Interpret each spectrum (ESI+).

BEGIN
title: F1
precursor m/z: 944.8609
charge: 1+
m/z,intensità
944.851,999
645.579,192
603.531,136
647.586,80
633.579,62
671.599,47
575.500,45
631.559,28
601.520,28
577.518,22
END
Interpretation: Peaks explained: 645.579 C42H77O4+, 633.579 C41H77O4+, 603.531 C39H71O4+. Precursor ion composition C60H114NO6+; no structure assigned. Retention 11.1 min.

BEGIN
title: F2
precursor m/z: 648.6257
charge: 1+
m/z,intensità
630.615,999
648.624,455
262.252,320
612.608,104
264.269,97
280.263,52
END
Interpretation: Ion formula C42H82NO3+; adduct and structure open. Likely class: Sphingolipids. Retention 8.7 min.

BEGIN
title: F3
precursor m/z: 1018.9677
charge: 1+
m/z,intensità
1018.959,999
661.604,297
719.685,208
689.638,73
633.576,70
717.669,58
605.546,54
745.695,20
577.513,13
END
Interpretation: Precursor ion composition C65H128NO6+; no structure assigned. Retention 12.3 min.

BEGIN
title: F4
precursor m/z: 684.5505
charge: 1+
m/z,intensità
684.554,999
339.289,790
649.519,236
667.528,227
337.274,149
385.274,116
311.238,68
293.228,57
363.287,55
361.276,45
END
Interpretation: Main product ions: 667.528 C43H71O5+, 649.519 C43H69O4+, 385.274 C25H37O3+, 339.289 C21H39O3+, 337.274 C21H37O3+, 311.238 C22H31O+. diacylglycerol; DG 40:7; C43H70O5; [M+NH4]+. Sum composition; the individual chains are not resolved. Retention 7.6 min.

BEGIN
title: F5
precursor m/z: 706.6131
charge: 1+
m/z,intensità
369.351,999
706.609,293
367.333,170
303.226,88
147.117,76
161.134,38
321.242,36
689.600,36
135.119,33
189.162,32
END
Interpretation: Fragments: 369.351 C27H45+, 367.333 C27H43+, 147.117 C11H15+. [M+NH4]+ of CE 20:4;O, C47H76O3. Retention 9.8 min.

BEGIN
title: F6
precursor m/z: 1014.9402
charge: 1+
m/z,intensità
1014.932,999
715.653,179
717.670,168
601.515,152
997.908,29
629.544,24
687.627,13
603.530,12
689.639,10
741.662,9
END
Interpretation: Assigned ions: 717.670 C47H89O4+, 687.627 C45H83O4+, 601.515 C39H69O4+. Level 4: C65H124NO6+. Retention 11.8 min.

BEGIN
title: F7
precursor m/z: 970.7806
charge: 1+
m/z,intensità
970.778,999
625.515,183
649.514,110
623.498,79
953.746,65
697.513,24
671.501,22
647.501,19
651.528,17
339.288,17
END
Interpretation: Peaks explained: 671.501 C45H67O4+, 647.501 C43H67O4+, 625.515 C41H69O4+, 339.288 C21H39O3+. Precursor ion composition C63H104NO6+; no structure assigned. Retention 10.1 min.

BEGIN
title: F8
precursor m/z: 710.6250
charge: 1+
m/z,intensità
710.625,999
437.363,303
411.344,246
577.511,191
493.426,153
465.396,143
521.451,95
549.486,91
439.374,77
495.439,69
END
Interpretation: Main product ions: 493.426 C31H57O4+, 437.363 C27H49O4+, 411.344 C25H47O4+. Ion formula C43H84NO6+; adduct and structure open. Likely class: Glycerolipids. Retention 9.3 min.

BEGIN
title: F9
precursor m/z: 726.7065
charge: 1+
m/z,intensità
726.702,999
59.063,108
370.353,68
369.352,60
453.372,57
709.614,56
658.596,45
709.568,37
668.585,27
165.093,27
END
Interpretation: Formula only (level 4): ion C49H92NO2+; adduct uncertain. Retention 8.8 min.

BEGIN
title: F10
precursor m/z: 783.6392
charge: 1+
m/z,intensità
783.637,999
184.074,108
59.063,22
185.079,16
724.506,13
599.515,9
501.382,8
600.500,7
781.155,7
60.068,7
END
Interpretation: Fragment formulas: 599.515 C36H72O4P+, 501.382 C27H54N2O4P+, 184.074 C5H15NO4P+. Fragments are those of a sphingomyelin. Mass fits SM 40:3;O2, C45H87N2O6P, as [M+H]+. Sum composition; the individual chains are not resolved. Retention 9.8 min.

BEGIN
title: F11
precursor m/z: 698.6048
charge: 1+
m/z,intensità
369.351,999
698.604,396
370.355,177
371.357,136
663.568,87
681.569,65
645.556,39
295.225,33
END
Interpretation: Peaks explained: 663.568 C45H75O3+, 369.351 C27H45+. Likely formula C45H76O4 ([M+NH4]+, ion C45H80NO4+). Likely class: Steroids and steroid derivatives. Retention 8.8 min.

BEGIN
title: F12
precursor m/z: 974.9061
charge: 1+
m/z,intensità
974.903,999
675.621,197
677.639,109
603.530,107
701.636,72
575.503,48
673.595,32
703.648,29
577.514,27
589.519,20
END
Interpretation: Assigned ions: 603.530 C39H71O4+, 589.519 C38H69O4+, 575.503 C37H67O4+. Ion formula C62H120NO6+; adduct and structure open. Likely class: Glycerolipids. Retention 11.5 min.

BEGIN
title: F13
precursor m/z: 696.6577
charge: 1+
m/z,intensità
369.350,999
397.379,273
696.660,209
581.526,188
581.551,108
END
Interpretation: Fragments: 581.526 C40H69O2+, 369.350 C27H45+. [M+NH4]+ of C47H82O2: SE 29:1/18:1, CCCCCCCCC=CCCCCCCCC(=O)OC1CCC2(C)C(=CCC3C2CCC2(C)C(C(C)CCC(CC)C(C)C)CCC32)C1, or an isomer much like it. Retention 11.3 min.
Chance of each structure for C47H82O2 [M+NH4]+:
- SE 29:1/18:1, CCCCCCCCC=CCCCCCCCC(=O)OC1CCC2(C)C(=CCC3C2CCC2(C)C(C(C)CCC(CC)C(C)C)CCC32)C1 (27%)
- other (73%)

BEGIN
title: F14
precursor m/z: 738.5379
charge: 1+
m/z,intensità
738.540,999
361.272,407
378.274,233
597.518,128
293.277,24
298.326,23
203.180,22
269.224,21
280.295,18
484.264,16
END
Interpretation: Fragment formulas: 361.272 C23H37O3+, 203.180 C15H23+. Ion formula C42H77NO7P+; adduct and structure open. Likely class: Glycerophospholipids. Retention 7.0 min.

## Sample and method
Species: Homo sapiens
Sample: method: positive mode QTOF; material: fasted plasma; clinical group: healthy control
Project: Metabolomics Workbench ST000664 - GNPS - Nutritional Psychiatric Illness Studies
